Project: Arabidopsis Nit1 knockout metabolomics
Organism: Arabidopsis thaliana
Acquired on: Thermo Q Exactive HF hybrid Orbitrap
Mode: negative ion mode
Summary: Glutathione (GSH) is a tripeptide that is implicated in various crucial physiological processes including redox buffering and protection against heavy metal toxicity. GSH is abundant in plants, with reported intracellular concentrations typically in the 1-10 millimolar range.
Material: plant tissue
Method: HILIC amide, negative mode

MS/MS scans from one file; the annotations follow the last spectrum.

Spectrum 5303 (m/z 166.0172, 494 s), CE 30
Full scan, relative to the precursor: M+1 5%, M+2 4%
166.018 (211, C4H8NO4S- (precursor)), 148.032 (33), 130.022 (41), 124.006 (999, C2H6NO3S- loss of C2H2O), 106.980 (39), 79.956 (81), 76.011 (137), 75.007 (207, C2H3O3- loss of C2H5NOS)
Spectrum 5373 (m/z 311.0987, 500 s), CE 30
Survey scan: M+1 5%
311.099 (999, C11H19O10- (precursor)), 304.232 (8), 251.108 (11), 251.077 (387, C9H15O8- loss of C2H4O2), 191.056 (10), 161.045 (9), 149.045 (49, C5H9O5-), 143.034 (9), 131.034 (322, C5H7O4-), 119.034 (29, C4H7O4-), 115.003 (9), 113.023 (34, C5H5O3-), 101.023 (269, C4H5O3-), 89.023 (287, C3H5O3-), 87.044 (25, C4H7O2-), 85.028 (13), 74.990 (11), 73.028 (12), 71.013 (96, C3H3O2-), 59.013 (111, C2H3O2-), 57.033 (51, C3H5O-)
Spectrum 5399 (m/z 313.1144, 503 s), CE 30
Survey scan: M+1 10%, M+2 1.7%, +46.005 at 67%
313.114 (810, C11H21O10- (precursor)), 179.055 (307, C6H11O6-), 161.045 (100, C6H9O5-), 151.060 (539, C5H11O5-), 151.025 (59), 149.045 (40), 143.034 (106, C6H7O4-), 133.050 (22), 131.034 (62, C5H7O4-), 119.034 (441, C4H7O4-), 113.023 (325, C5H5O3-), 101.023 (500, C4H5O3-), 95.013 (41, C5H3O2-), 89.023 (933, C3H5O3-), 87.007 (34), 85.028 (51, C4H5O2-), 73.028 (26), 71.013 (640, C3H3O2-), 59.013 (999, C2H3O2-)
Spectrum 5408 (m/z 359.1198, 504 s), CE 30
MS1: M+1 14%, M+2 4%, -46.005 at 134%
313.114 (999, C11H21O10- loss of CH2O2), 179.056 (145, C6H11O6-), 161.045 (54, C6H9O5-), 151.060 (229, C5H11O5-), 143.034 (52, C6H7O4-), 119.034 (170, C4H7O4-), 113.023 (103, C5H5O3-), 101.023 (155, C4H5O3-), 89.023 (395, C3H5O3-), 71.013 (194, C3H3O2-), 59.013 (311, C2H3O2-)
Spectrum 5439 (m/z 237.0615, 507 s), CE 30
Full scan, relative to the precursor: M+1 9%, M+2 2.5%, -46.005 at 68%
237.062 (999, C8H13O8- (precursor)), 149.027 (20), 136.990 (72), 129.018 (20, C5H5O4-), 119.034 (25, C4H7O4-), 117.018 (15, C4H5O4-), 113.023 (32, C5H5O3-), 101.023 (77, C4H5O3-), 89.023 (46, C3H5O3-), 87.008 (27, C3H3O3-), 85.028 (25, C4H5O2-), 75.007 (662, C2H3O3-), 73.028 (14, C3H5O2-), 71.013 (79, C3H3O2-), 59.013 (103, C2H3O2-)
Spectrum 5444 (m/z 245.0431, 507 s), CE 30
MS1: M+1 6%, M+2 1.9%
245.043 (999, C6H14O8P- (precursor)), 171.006 (267, C3H8O6P- loss of C3H6O2), 152.995 (596, C3H6O5P- loss of C3H8O3), 78.958 (151, O3P-)
Spectrum 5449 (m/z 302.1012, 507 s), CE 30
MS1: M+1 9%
242.080 (999, C7H17NO6P- loss of C2H4O2), 168.042 (193, C4H11NO4P-), 152.995 (67, C3H6O5P-), 78.958 (80, O3P-)
Spectrum 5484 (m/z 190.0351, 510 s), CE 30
146.045 (505, C5H8NO4- loss of CO2), 116.034 (456, C4H6NO3- loss of C2H2O3), 104.034 (999, C3H6NO3- loss of C3H2O3), 98.024 (154, C4H4NO2- loss of C2H4O4), 84.044 (221, C4H6NO-), 74.023 (845, C2H4NO2-), 72.044 (70, C3H6NO-), 72.008 (28), 70.029 (160, C3H4NO-)
Spectrum 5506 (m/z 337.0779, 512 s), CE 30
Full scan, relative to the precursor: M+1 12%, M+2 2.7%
337.078 (999, C12H17O11- (precursor)), 277.057 (226, C10H13O9- loss of C2H4O2), 175.024 (14), 174.016 (134), 169.014 (11), 157.013 (37, C6H5O5-), 129.018 (14, C5H5O4-), 127.002 (16, C5H3O4-), 115.003 (29, C4H3O4-), 113.995 (54), 113.023 (38, C5H5O3-), 111.008 (11, C5H3O3-), 101.023 (13, C4H5O3-), 99.008 (25, C4H3O3-), 85.028 (23, C4H5O2-), 73.028 (9, C3H5O2-), 71.013 (8, C3H3O2-)
Spectrum 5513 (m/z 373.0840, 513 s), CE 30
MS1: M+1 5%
330.079 (31), 313.052 (114), 270.046 (40), 253.019 (33), 180.002 (23), 175.047 (379), 136.996 (21), 132.040 (999), 115.014 (90), 89.034 (590, C2H5N2O2-), 72.008 (82, C2H2NO2-)
Spectrum 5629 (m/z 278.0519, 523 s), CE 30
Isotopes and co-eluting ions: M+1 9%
278.053 (211), 218.030 (397, C7H8NO7- loss of C2H4O2), 190.036 (227, C6H8NO6- loss of C3H4O3), 174.040 (237, C6H8NO5-), 162.040 (298, C5H8NO5-), 160.025 (196, C5H6NO5-), 156.029 (699, C6H6NO4-), 144.029 (371, C5H6NO4-), 138.019 (266, C6H4NO3-), 132.029 (439, C4H6NO4-), 130.014 (339, C4H4NO4-), 128.034 (561, C5H6NO3-), 126.019 (397, C5H4NO3-), 116.034 (360, C4H6NO3-), 114.019 (999, C4H4NO3-), 113.023 (216, C5H5O3-), 112.039 (238, C5H6NO2-), 110.024 (211, C5H4NO2-), 104.034 (490, C3H6NO3-), 101.023 (208, C4H5O3-), 98.023 (212, C4H4NO2-), 89.023 (197, C3H5O3-), 87.008 (200, C3H3O3-), 85.028 (199, C4H5O2-), 84.008 (628, C3H2NO2-), 75.008 (252, C2H3O3-), 71.013 (451, C3H3O2-), 59.013 (397, C2H3O2-)
Spectrum 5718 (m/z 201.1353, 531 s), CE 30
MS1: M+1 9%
201.135 (502, C8H17N4O2- (precursor)), 156.077 (999, C6H10N3O2- loss of C2H7N), 153.019 (23), 133.013 (30), 131.081 (29), 114.055 (311, C5H8NO2- loss of C3H9N3), 112.087 (39)

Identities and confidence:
5303 (166.0172): The ion is C4H8NO4S-.
5373 (311.0987): The ion is C11H19O10-.
5399 (313.1144): Likely formula C11H22O10 ([M-H]-, ion C11H21O10-).
Ranked candidates for C11H22O10 [M-H]-: OCC(O)C(O)C(O)COC1OC(CO)C(O)C(O)C1O 6% | 4-O-(beta-Glucopyranosyl)-ribitol, OCC(O)C(O)C(CO)OC1OC(CO)C(O)C(O)C1O 4% | other 90%
5408 (359.1198): The ion is C12H23O12-.
5439 (237.0615): Level 3: related to the [M-H]- ion of Glucoheptonic acid, O=C(O)C(O)C(O)C(O)C(O)C(O)CO, with +C (+12.0000 Da). So [M-H]- of C8H14O8. The scaffold is a hypothesis.
5444 (245.0431): The ion is C6H14O8P-.
5449 (302.1012): The ion is C9H21NO8P-.
Ranked candidates: Glycero-3-phosphocholine, C[N+](C)(C)CCOP(=O)([O-])OCC(O)CO as [M+HCOO]- 28% | CN(C)CCOP(=O)(O)OCC(O)CO as [M+CH3COO]- 9% | beta-glycerylphosphocholine, C[N+](C)(C)CCOP(=O)([O-])OC(CO)CO as [M+HCOO]- 5% | other 58%
5484 (190.0351): Likely formula C6H9NO6 ([M-H]-, ion C6H8NO6-).
Ranked candidates for C6H9NO6 [M-H]-: O=C(O)CC(=O)NC(CO)C(=O)O (in silico) 20% | other 80%
5506 (337.0779): C12H18O11, [M-H]-: ascorbyl glucoside or an isomer (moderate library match). O=C1OC(C(O)CO)C(O)=C1OC1OC(CO)C(O)C(O)C1O
5513 (373.0840): The ion is C8H14N8NaO8-. This ion alone may not settle the call.
5629 (278.0519): The ion is C9H12NO9-.
5718 (201.1353): Likely formula C8H18N4O2 ([M-H]-, ion C8H17N4O2-). Class: Carboxylic acids and derivatives.
Ranked candidates for C8H18N4O2 [M-H]-: N,N-dimethylarginine, [H]N=C(NCCCC(N)C(=O)O)N(C)C 14% | other 86%
